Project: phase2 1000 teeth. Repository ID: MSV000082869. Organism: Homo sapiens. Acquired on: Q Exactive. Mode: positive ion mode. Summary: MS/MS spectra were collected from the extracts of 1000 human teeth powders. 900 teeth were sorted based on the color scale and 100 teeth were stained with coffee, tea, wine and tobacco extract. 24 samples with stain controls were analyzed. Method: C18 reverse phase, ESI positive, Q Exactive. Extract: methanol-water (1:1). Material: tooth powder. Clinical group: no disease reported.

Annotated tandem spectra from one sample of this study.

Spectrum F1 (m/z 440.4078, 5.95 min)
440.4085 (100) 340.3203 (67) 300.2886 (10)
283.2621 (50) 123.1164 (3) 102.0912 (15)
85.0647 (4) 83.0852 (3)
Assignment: Ion C27H54NO3+, likely [M+H]+ of C27H53NO3; structure open. Estimated probability 0.97.
Ranked candidates for C27H53NO3 [M+H]+: 20% CCCCCCCCCCCCCCCC(=O)OCCN1C(C)(C)CC(O)CC1(C)C (in silico); 80% other
Assigned peaks: 83.0852 = C6H11+; 85.0647 = C5H9O+; 102.0912 = C5H12NO+; 123.1164 = C9H15+; 283.2621 = C18H35O2+ (C9H19NO lost); 300.2886 = C18H38NO2+ (C9H16O lost); 340.3203 = C21H42NO2+ (C6H12O lost); 440.4085 = precursor

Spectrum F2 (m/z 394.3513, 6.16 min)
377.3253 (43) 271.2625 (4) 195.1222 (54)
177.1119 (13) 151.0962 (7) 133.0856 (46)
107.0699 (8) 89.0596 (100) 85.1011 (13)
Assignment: Ion C21H48NO5+, likely [M+NH4]+ of C21H44O5; structure open. Estimated probability 0.95.
Ranked candidates for C21H44O5 [M+NH4]+: 13% 2-[2-[2-(2-tridecoxyethoxy)ethoxy]ethoxy]ethanol, CCCCCCCCCCCCCOCCOCCOCCOCCO; 6% 2-[2-[2-(2-tridecan-7-yloxyethoxy)ethoxy]ethoxy]ethanol, CCCCCCC(CCCCCC)OCCOCCOCCOCCO; 4% CCCCCCCCCCCC(C)OCCOCCOCCOCCO (in silico); 77% other
Assigned peaks: 85.1011 = C6H13+; 107.0699 = C4H11O3+; 151.0962 = C6H15O4+; 195.1222 = C8H19O5+ (C13H29N lost); 377.3253 = C21H45O5+ (NH3 lost)

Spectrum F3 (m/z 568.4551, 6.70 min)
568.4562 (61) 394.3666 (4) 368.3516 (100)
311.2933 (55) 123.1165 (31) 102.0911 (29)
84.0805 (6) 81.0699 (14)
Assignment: Composition C33H62NO6+; not identified further. Class: Fatty Acyls. Estimated probability 0.99.
Assigned peaks: 81.0699 = C6H9+; 84.0805 = C5H10N+; 102.0911 = C5H12NO+; 123.1165 = C9H15+; 311.2933 = C20H39O2+; 368.3516 = C23H46NO2+; 394.3666 = C25H48NO2+ (C8H14O4 lost); 568.4562 = precursor

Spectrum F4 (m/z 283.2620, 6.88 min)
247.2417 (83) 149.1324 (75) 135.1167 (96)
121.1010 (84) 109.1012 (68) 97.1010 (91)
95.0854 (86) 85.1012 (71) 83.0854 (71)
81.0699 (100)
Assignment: Composition C18H35O2+; not identified further. Estimated probability 1.00.
Assigned peaks: 81.0699 = C6H9+; 83.0854 = C6H11+; 85.1012 = C6H13+ (C12H22O2 lost); 95.0854 = C7H11+ (C11H24O2 lost); 97.1010 = C7H13+ (C11H22O2 lost); 109.1012 = C8H13+ (C10H22O2 lost); 121.1010 = C9H13+ (C9H22O2 lost); 135.1167 = C10H15+ (C8H20O2 lost); 149.1324 = C11H17+ (C7H18O2 lost); 247.2417 = C18H31+ (2 H2O lost)

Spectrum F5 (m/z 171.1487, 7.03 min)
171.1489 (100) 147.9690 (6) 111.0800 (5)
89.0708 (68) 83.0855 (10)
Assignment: Ion C9H19N2O+, likely [M+H]+ of C9H18N2O; structure open. Estimated probability 0.92.
Assigned peaks: 83.0855 = C6H11+ (C3H8N2O lost); 89.0708 = C3H9N2O+ (C6H10 lost); 111.0800 = C7H11O+ (C2H8N2 lost); 171.1489 = precursor

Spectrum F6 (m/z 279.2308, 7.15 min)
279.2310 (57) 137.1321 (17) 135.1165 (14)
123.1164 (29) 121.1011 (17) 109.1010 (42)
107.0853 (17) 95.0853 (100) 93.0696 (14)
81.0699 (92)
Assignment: Lipid FA 18:3 (C18H30O2, [M+H]+), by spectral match. Compound class: fatty acid.
Assigned peaks: 81.0699 = C6H9+ (C12H22O2 lost); 93.0696 = C7H9+ (C11H22O2 lost); 95.0853 = C7H11+ (C11H20O2 lost); 107.0853 = C8H11+ (C10H20O2 lost); 109.1010 = C8H13+ (C10H18O2 lost); 121.1011 = C9H13+ (C9H18O2 lost); 123.1164 = C9H15+ (C9H16O2 lost); 135.1165 = C10H15+ (C8H16O2 lost); 137.1321 = C10H17+ (C8H14O2 lost); 279.2310 = precursor

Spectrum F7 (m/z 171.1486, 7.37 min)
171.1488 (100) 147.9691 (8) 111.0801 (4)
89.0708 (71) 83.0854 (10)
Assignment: Ion C9H19N2O+, likely [M+H]+ of C9H18N2O; structure open. Estimated probability 0.92.
Assigned peaks: 83.0854 = C6H11+ (C3H8N2O lost); 89.0708 = C3H9N2O+ (C6H10 lost); 111.0801 = C7H11O+ (C2H8N2 lost); 171.1488 = precursor

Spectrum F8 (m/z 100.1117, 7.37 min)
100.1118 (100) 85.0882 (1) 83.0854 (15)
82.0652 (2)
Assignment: Composition C6H14N+; not identified further. Estimated probability 1.00.
Assigned peaks: 83.0854 = C6H11+ (NH3 lost); 100.1118 = precursor

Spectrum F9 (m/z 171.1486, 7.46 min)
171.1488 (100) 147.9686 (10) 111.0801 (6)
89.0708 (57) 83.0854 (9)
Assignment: Ion C9H19N2O+, likely [M+H]+ of C9H18N2O; structure open. Estimated probability 0.92.
Assigned peaks: 83.0854 = C6H11+ (C3H8N2O lost); 89.0708 = C3H9N2O+ (C6H10 lost); 111.0801 = C7H11O+ (C2H8N2 lost); 171.1488 = precursor

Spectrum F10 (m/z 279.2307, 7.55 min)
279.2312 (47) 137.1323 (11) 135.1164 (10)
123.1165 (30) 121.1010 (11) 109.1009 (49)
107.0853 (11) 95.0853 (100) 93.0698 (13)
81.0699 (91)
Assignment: Lipid FA 18:3 (C18H30O2, [M+H]+), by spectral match. Compound class: fatty acid.
Assigned peaks: 81.0699 = C6H9+ (C12H22O2 lost); 93.0698 = C7H9+ (C11H22O2 lost); 95.0853 = C7H11+ (C11H20O2 lost); 107.0853 = C8H11+ (C10H20O2 lost); 109.1009 = C8H13+ (C10H18O2 lost); 121.1010 = C9H13+ (C9H18O2 lost); 123.1165 = C9H15+ (C9H16O2 lost); 135.1164 = C10H15+ (C8H16O2 lost); 137.1323 = C10H17+ (C8H14O2 lost); 279.2312 = precursor

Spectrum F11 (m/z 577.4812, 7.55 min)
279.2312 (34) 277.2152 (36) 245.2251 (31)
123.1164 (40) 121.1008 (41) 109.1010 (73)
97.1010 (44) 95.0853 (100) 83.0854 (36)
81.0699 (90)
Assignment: Best ion formula, uncertain: C36H65O5+. Estimated probability 0.90.
Assigned peaks: 81.0699 = C6H9+; 83.0854 = C6H11+; 95.0853 = C7H11+; 97.1010 = C7H13+; 109.1010 = C8H13+; 121.1008 = C9H13+; 123.1164 = C9H15+; 245.2251 = C18H29+; 277.2152 = C18H29O2+; 279.2312 = C18H31O2+

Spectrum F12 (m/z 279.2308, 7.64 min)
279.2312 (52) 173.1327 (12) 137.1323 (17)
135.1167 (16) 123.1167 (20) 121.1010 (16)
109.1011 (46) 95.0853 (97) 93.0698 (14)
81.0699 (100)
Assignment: Level 3: C18H30O2 | [M+H]+ | FA 18:3 or isomer. Class: fatty acid.
Assigned peaks: 81.0699 = C6H9+ (C12H22O2 lost); 93.0698 = C7H9+ (C11H22O2 lost); 95.0853 = C7H11+ (C11H20O2 lost); 109.1011 = C8H13+ (C10H18O2 lost); 121.1010 = C9H13+ (C9H18O2 lost); 123.1167 = C9H15+ (C9H16O2 lost); 135.1167 = C10H15+ (C8H16O2 lost); 137.1323 = C10H17+ (C8H14O2 lost); 279.2312 = precursor

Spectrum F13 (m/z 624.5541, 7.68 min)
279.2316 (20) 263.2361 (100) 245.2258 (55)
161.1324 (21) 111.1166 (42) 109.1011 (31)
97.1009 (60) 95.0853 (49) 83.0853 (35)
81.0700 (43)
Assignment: Ion C38H74NO5+, likely [M+NH4]+ of C38H70O5; structure open. Estimated probability 0.77.
Ranked candidates for C38H70O5 [M+NH4]+: 6% CCCCCCC(O)CC=CCCCCCCCC(=O)OC(CC=CCCCCCCCC(=O)OCC)CCCCCC (in silico); 6% 12-(14-hydroxyicos-11-enoyloxy)octadec-9-enoic acid, CCCCCCC(O)CC=CCCCCCCCCCC(=O)OC(CC=CCCCCCCCC(=O)O)CCCCCC; 88% other
Assigned peaks: 81.0700 = C6H9+; 83.0853 = C6H11+; 95.0853 = C7H11+; 97.1009 = C7H13+; 109.1011 = C8H13+; 111.1166 = C8H15+; 161.1324 = C12H17+; 245.2258 = C18H29+; 263.2361 = C18H31O+; 279.2316 = C18H31O2+

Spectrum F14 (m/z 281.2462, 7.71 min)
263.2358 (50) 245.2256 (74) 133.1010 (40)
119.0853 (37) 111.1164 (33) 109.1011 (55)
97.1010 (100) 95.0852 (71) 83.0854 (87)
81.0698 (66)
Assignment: Ion C18H33O2+, likely [M+H]+ of C18H32O2; structure open. Class: Fatty Acyls. Estimated probability 0.82.
Assigned peaks: 81.0698 = C6H9+; 83.0854 = C6H11+ (C12H22O2 lost); 95.0852 = C7H11+ (C11H22O2 lost); 97.1010 = C7H13+ (C11H20O2 lost); 109.1011 = C8H13+ (C10H20O2 lost); 111.1164 = C8H15+ (C10H18O2 lost); 119.0853 = C9H11+ (C9H22O2 lost); 133.1010 = C10H13+ (C8H20O2 lost); 245.2256 = C18H29+ (2 H2O lost); 263.2358 = C18H31O+ (H2O lost)

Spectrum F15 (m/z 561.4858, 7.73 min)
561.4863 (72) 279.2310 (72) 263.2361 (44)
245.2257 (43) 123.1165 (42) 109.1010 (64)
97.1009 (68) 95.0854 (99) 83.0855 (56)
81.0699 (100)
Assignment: Composition C36H65O4+; not identified further. Estimated probability 1.00.
Assigned peaks: 81.0699 = C6H9+; 83.0855 = C6H11+; 95.0854 = C7H11+; 97.1009 = C7H13+; 109.1010 = C8H13+; 123.1165 = C9H15+; 245.2257 = C18H29+; 263.2361 = C18H31O+; 279.2310 = C18H31O2+; 561.4863 = precursor

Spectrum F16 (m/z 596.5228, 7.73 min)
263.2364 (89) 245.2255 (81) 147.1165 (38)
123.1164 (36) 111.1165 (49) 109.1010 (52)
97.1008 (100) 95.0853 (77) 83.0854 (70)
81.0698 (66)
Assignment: Ion C36H70NO5+, likely [M+NH4]+ of C36H66O5; structure open. Estimated probability 0.73.
Assigned peaks: 81.0698 = C6H9+; 83.0854 = C6H11+; 95.0853 = C7H11+; 97.1008 = C7H13+; 109.1010 = C8H13+; 111.1165 = C8H15+; 123.1164 = C9H15+; 147.1165 = C11H15+; 245.2255 = C18H29+; 263.2364 = C18H31O+

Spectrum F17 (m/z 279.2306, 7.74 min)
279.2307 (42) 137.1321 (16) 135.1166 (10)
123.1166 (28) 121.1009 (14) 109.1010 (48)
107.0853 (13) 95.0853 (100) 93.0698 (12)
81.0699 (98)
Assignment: FA 18:3, C18H30O2, [M+H]+ (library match). (fatty acid) Possibly an in-source product of F13.
Assigned peaks: 81.0699 = C6H9+ (C12H22O2 lost); 93.0698 = C7H9+ (C11H22O2 lost); 95.0853 = C7H11+ (C11H20O2 lost); 107.0853 = C8H11+ (C10H20O2 lost); 109.1010 = C8H13+ (C10H18O2 lost); 121.1009 = C9H13+ (C9H18O2 lost); 123.1166 = C9H15+ (C9H16O2 lost); 135.1166 = C10H15+ (C8H16O2 lost); 137.1321 = C10H17+ (C8H14O2 lost); 279.2307 = precursor

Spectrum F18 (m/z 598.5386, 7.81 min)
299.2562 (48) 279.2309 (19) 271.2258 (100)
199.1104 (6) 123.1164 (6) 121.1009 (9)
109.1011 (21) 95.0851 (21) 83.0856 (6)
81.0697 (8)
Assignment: Ion C36H72NO5+, likely [M+NH4]+ of C36H68O5; structure open. Class: Glycerolipids. Estimated probability 0.97.
Assigned peaks: 81.0697 = C6H9+; 83.0856 = C6H11+; 95.0851 = C7H11+; 109.1011 = C8H13+; 121.1009 = C9H13+; 123.1164 = C9H15+; 199.1104 = C14H15O+; 271.2258 = C16H31O3+; 279.2309 = C18H31O2+; 299.2562 = C18H35O3+

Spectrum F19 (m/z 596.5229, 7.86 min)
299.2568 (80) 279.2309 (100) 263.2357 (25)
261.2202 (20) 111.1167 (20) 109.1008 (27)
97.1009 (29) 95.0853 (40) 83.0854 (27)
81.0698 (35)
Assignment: Ion C36H70NO5+, likely [M+NH4]+ of C36H66O5; structure open. Estimated probability 0.79.
Ranked candidates for C36H66O5 [M+NH4]+: 8% CCCCCC=CCC(CCCCCCCCC(=O)O)OC(CC=CCCCCC)CCCCCCCCC(=O)O; 6% CCCCCCC(O)CC=CCCCCCCCC(=O)OC(CC=CCCCCCCCC(=O)O)CCCCCC; 3% 13-[(Z)-13-hydroxyoctadec-9-enoyl]oxyoctadec-9-enoic acid, CCCCCC(O)CCC=CCCCCCCCC(=O)OC(CCC=CCCCCCCCC(=O)O)CCCCC; 83% other
Assigned peaks: 81.0698 = C6H9+; 83.0854 = C6H11+; 95.0853 = C7H11+; 97.1009 = C7H13+; 109.1008 = C8H13+; 111.1167 = C8H15+; 261.2202 = C18H29O+; 263.2357 = C18H31O+; 279.2309 = C18H31O2+; 299.2568 = C18H35O3+

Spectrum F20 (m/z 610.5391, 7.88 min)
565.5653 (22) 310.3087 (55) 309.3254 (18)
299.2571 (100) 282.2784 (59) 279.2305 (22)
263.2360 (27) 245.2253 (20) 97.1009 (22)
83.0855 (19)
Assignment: Composition C37H72NO5+; not identified further. Estimated probability 0.95.
Assigned peaks: 83.0855 = C6H11+; 97.1009 = C7H13+; 245.2253 = C18H29+; 263.2360 = C18H31O+; 279.2305 = C18H31O2+; 282.2784 = C18H36NO+; 299.2571 = C18H35O3+; 310.3087 = C20H40NO+

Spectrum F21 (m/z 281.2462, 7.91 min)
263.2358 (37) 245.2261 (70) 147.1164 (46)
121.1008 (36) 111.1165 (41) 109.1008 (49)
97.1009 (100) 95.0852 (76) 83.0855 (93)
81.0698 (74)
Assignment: Composition C18H33O2+; not identified further. Class: Fatty Acyls. Estimated probability 1.00.
Assigned peaks: 81.0698 = C6H9+; 83.0855 = C6H11+ (C12H22O2 lost); 95.0852 = C7H11+ (C11H22O2 lost); 97.1009 = C7H13+ (C11H20O2 lost); 109.1008 = C8H13+ (C10H20O2 lost); 111.1165 = C8H15+ (C10H18O2 lost); 121.1008 = C9H13+ (C9H20O2 lost); 147.1164 = C11H15+ (C7H18O2 lost); 245.2261 = C18H29+ (2 H2O lost); 263.2358 = C18H31O+ (H2O lost)

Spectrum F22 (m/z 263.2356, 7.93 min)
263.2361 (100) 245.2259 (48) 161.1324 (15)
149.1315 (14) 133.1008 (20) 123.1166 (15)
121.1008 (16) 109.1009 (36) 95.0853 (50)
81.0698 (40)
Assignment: Composition C18H31O+; not identified further. Class: Fatty Acyls. Estimated probability 1.00. Co-elutes with F20, which gives this ion as a fragment: possibly formed in the source.
Assigned peaks: 81.0698 = C6H9+ (C12H22O lost); 95.0853 = C7H11+ (C11H20O lost); 109.1009 = C8H13+ (C10H18O lost); 121.1008 = C9H13+ (C9H18O lost); 123.1166 = C9H15+ (C9H16O lost); 133.1008 = C10H13+ (C8H18O lost); 149.1315 = C11H17+ (C7H14O lost); 161.1324 = C12H17+ (C6H14O lost); 245.2259 = C18H29+ (H2O lost); 263.2361 = precursor

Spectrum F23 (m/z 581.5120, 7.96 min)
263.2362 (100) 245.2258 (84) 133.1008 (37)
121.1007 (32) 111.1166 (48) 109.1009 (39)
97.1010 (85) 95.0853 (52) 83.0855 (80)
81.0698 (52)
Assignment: Best ion formula, uncertain: C36H69O5+. Estimated probability 0.72.
Assigned peaks: 81.0698 = C6H9+; 83.0855 = C6H11+; 95.0853 = C7H11+; 97.1010 = C7H13+; 109.1009 = C8H13+; 111.1166 = C8H15+; 121.1007 = C9H13+; 133.1008 = C10H13+; 245.2258 = C18H29+; 263.2362 = C18H31O+

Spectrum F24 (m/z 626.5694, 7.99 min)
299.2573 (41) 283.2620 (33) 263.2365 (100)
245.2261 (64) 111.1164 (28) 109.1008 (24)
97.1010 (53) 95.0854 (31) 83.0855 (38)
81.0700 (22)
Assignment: Ion C38H76NO5+, likely [M+NH4]+ of C38H72O5; structure open. Class: Fatty Acyls. Estimated probability 0.89.
Assigned peaks: 81.0700 = C6H9+; 83.0855 = C6H11+; 95.0854 = C7H11+; 97.1010 = C7H13+; 109.1008 = C8H13+; 111.1164 = C8H15+; 245.2261 = C18H29+; 263.2365 = C18H31O+; 283.2620 = C18H35O2+; 299.2573 = C18H35O3+

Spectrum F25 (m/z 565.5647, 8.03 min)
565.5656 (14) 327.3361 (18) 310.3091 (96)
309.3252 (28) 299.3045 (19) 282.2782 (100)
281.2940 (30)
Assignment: Composition C36H73N2O2+; not identified further. Class: Fatty Acyls. Estimated probability 1.00.
Assigned peaks: 281.2940 = C18H37N2+; 282.2782 = C18H36NO+; 299.3045 = C18H39N2O+; 309.3252 = C20H41N2+; 310.3091 = C20H40NO+; 327.3361 = C20H43N2O+; 565.5656 = precursor

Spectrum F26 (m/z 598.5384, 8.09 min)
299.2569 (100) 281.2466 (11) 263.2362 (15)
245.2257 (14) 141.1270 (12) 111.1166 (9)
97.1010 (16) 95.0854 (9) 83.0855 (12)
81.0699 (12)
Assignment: Ion C36H72NO5+, likely [M+NH4]+ of C36H68O5; structure open. Estimated probability 0.89.
Assigned peaks: 81.0699 = C6H9+; 83.0855 = C6H11+; 95.0854 = C7H11+; 97.1010 = C7H13+; 111.1166 = C8H15+; 141.1270 = C9H17O+; 245.2257 = C18H29+; 263.2362 = C18H31O+; 281.2466 = C18H33O2+; 299.2569 = C18H35O3+

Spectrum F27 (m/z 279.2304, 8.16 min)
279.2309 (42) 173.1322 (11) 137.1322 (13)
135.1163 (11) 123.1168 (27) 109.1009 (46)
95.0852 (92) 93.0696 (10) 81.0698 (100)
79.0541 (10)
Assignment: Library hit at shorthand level: FA 18:3 | C18H30O2 | [M+H]+. (fatty acid).
Assigned peaks: 79.0541 = C6H7+; 81.0698 = C6H9+ (C12H22O2 lost); 93.0696 = C7H9+ (C11H22O2 lost); 95.0852 = C7H11+ (C11H20O2 lost); 109.1009 = C8H13+ (C10H18O2 lost); 123.1168 = C9H15+ (C9H16O2 lost); 135.1163 = C10H15+ (C8H16O2 lost); 137.1322 = C10H17+ (C8H14O2 lost); 279.2309 = precursor

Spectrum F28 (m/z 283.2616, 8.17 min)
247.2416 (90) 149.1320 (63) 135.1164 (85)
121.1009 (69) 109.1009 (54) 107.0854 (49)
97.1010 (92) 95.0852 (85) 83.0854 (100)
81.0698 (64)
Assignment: Composition C18H35O2+; not identified further. Estimated probability 1.00.
Assigned peaks: 81.0698 = C6H9+; 83.0854 = C6H11+; 95.0852 = C7H11+ (C11H24O2 lost); 97.1010 = C7H13+ (C11H22O2 lost); 107.0854 = C8H11+ (C10H24O2 lost); 109.1009 = C8H13+ (C10H22O2 lost); 121.1009 = C9H13+ (C9H22O2 lost); 135.1164 = C10H15+ (C8H20O2 lost); 149.1320 = C11H17+ (C7H18O2 lost); 247.2416 = C18H31+ (2 H2O lost)

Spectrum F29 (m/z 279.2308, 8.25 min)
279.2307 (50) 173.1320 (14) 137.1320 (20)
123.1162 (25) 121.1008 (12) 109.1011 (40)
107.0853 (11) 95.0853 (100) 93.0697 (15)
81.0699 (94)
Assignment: C18H30O2, seen as [M+H]+: FA 18:3. (fatty acid).
Assigned peaks: 81.0699 = C6H9+ (C12H22O2 lost); 93.0697 = C7H9+ (C11H22O2 lost); 95.0853 = C7H11+ (C11H20O2 lost); 107.0853 = C8H11+ (C10H20O2 lost); 109.1011 = C8H13+ (C10H18O2 lost); 121.1008 = C9H13+ (C9H18O2 lost); 123.1162 = C9H15+ (C9H16O2 lost); 137.1320 = C10H17+ (C8H14O2 lost); 279.2307 = precursor

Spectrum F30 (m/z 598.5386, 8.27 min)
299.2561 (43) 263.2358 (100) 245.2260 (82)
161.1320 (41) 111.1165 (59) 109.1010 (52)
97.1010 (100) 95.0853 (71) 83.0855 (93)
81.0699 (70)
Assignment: Ion C36H72NO5+, likely [M+NH4]+ of C36H68O5; structure open. Class: Fatty Acyls. Estimated probability 0.90.
Assigned peaks: 81.0699 = C6H9+; 83.0855 = C6H11+; 95.0853 = C7H11+; 97.1010 = C7H13+; 109.1010 = C8H13+; 111.1165 = C8H15+; 161.1320 = C12H17+; 245.2260 = C18H29+; 263.2358 = C18H31O+; 299.2561 = C18H35O3+

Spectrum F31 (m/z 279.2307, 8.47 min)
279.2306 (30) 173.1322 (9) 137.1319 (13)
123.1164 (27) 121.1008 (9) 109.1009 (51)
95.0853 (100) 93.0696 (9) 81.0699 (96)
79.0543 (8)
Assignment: C18H30O2, seen as [M+H]+: FA 18:3. Belongs to fatty acid.
Assigned peaks: 79.0543 = C6H7+; 81.0699 = C6H9+ (C12H22O2 lost); 93.0696 = C7H9+ (C11H22O2 lost); 95.0853 = C7H11+ (C11H20O2 lost); 109.1009 = C8H13+ (C10H18O2 lost); 121.1008 = C9H13+ (C9H18O2 lost); 123.1164 = C9H15+ (C9H16O2 lost); 137.1319 = C10H17+ (C8H14O2 lost); 279.2306 = precursor

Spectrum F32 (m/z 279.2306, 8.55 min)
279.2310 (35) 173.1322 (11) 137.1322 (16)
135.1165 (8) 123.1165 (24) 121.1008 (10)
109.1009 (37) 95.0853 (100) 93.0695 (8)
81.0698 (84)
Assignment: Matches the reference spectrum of FA 18:3: C18H30O2, ion [M+H]+. The chain is known only by its carbons and double bonds.
Assigned peaks: 81.0698 = C6H9+ (C12H22O2 lost); 93.0695 = C7H9+ (C11H22O2 lost); 95.0853 = C7H11+ (C11H20O2 lost); 109.1009 = C8H13+ (C10H18O2 lost); 121.1008 = C9H13+ (C9H18O2 lost); 123.1165 = C9H15+ (C9H16O2 lost); 135.1165 = C10H15+ (C8H16O2 lost); 137.1322 = C10H17+ (C8H14O2 lost); 279.2310 = precursor

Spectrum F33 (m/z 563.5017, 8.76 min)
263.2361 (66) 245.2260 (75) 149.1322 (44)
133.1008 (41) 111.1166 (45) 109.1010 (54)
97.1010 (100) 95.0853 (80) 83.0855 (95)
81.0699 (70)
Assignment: Composition C36H67O4+; not identified further. Class: Fatty Acyls. Estimated probability 1.00.
Assigned peaks: 81.0699 = C6H9+; 83.0855 = C6H11+; 95.0853 = C7H11+; 97.1010 = C7H13+; 109.1010 = C8H13+; 111.1166 = C8H15+; 133.1008 = C10H13+; 149.1322 = C11H17+; 245.2260 = C18H29+; 263.2361 = C18H31O+

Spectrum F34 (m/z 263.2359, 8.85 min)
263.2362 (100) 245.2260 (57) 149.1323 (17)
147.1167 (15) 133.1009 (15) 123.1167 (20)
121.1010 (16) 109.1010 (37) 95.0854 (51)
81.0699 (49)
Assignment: Composition C18H31O+; not identified further. Class: Fatty Acyls. Estimated probability 1.00.
Assigned peaks: 81.0699 = C6H9+ (C12H22O lost); 95.0854 = C7H11+ (C11H20O lost); 109.1010 = C8H13+ (C10H18O lost); 121.1010 = C9H13+ (C9H18O lost); 123.1167 = C9H15+ (C9H16O lost); 133.1009 = C10H13+ (C8H18O lost); 147.1167 = C11H15+ (C7H16O lost); 149.1323 = C11H17+ (C7H14O lost); 245.2260 = C18H29+ (H2O lost); 263.2362 = precursor

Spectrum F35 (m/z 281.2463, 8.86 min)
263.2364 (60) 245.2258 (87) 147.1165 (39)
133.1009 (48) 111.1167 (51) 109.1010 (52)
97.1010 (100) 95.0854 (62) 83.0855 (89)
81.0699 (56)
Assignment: Composition C18H33O2+; not identified further. Class: Fatty Acyls. Estimated probability 1.00.
Assigned peaks: 81.0699 = C6H9+; 83.0855 = C6H11+ (C12H22O2 lost); 95.0854 = C7H11+ (C11H22O2 lost); 97.1010 = C7H13+ (C11H20O2 lost); 109.1010 = C8H13+ (C10H20O2 lost); 111.1167 = C8H15+ (C10H18O2 lost); 133.1009 = C10H13+ (C8H20O2 lost); 147.1165 = C11H15+ (C7H18O2 lost); 245.2258 = C18H29+ (2 H2O lost); 263.2364 = C18H31O+ (H2O lost)

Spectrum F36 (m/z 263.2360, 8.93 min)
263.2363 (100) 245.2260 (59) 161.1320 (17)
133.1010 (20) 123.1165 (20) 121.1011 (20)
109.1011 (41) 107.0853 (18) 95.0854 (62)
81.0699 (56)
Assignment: Composition C18H31O+; not identified further. Class: Fatty Acyls. Estimated probability 1.00.
Assigned peaks: 81.0699 = C6H9+ (C12H22O lost); 95.0854 = C7H11+ (C11H20O lost); 107.0853 = C8H11+ (C10H20O lost); 109.1011 = C8H13+ (C10H18O lost); 121.1011 = C9H13+ (C9H18O lost); 123.1165 = C9H15+ (C9H16O lost); 133.1010 = C10H13+ (C8H18O lost); 161.1320 = C12H17+ (C6H14O lost); 245.2260 = C18H29+ (H2O lost); 263.2363 = precursor

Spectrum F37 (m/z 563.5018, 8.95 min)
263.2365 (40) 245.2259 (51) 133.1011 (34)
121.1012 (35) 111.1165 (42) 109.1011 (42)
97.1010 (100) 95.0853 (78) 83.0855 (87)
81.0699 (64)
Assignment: Best ion formula, uncertain: C36H67O4+. Estimated probability 0.76.
Assigned peaks: 81.0699 = C6H9+; 83.0855 = C6H11+; 95.0853 = C7H11+; 97.1010 = C7H13+; 109.1011 = C8H13+; 111.1165 = C8H15+; 121.1012 = C9H13+; 133.1011 = C10H13+; 245.2259 = C18H29+; 263.2365 = C18H31O+

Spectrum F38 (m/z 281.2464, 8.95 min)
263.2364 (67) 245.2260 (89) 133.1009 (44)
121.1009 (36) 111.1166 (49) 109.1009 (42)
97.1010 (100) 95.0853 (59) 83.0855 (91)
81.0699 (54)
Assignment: Ion C18H33O2+, likely [M+H]+ of C18H32O2; structure open. Estimated probability 0.83.
Assigned peaks: 81.0699 = C6H9+; 83.0855 = C6H11+ (C12H22O2 lost); 95.0853 = C7H11+ (C11H22O2 lost); 97.1010 = C7H13+ (C11H20O2 lost); 109.1009 = C8H13+ (C10H20O2 lost); 111.1166 = C8H15+ (C10H18O2 lost); 121.1009 = C9H13+ (C9H20O2 lost); 133.1009 = C10H13+ (C8H20O2 lost); 245.2260 = C18H29+ (2 H2O lost); 263.2364 = C18H31O+ (H2O lost)
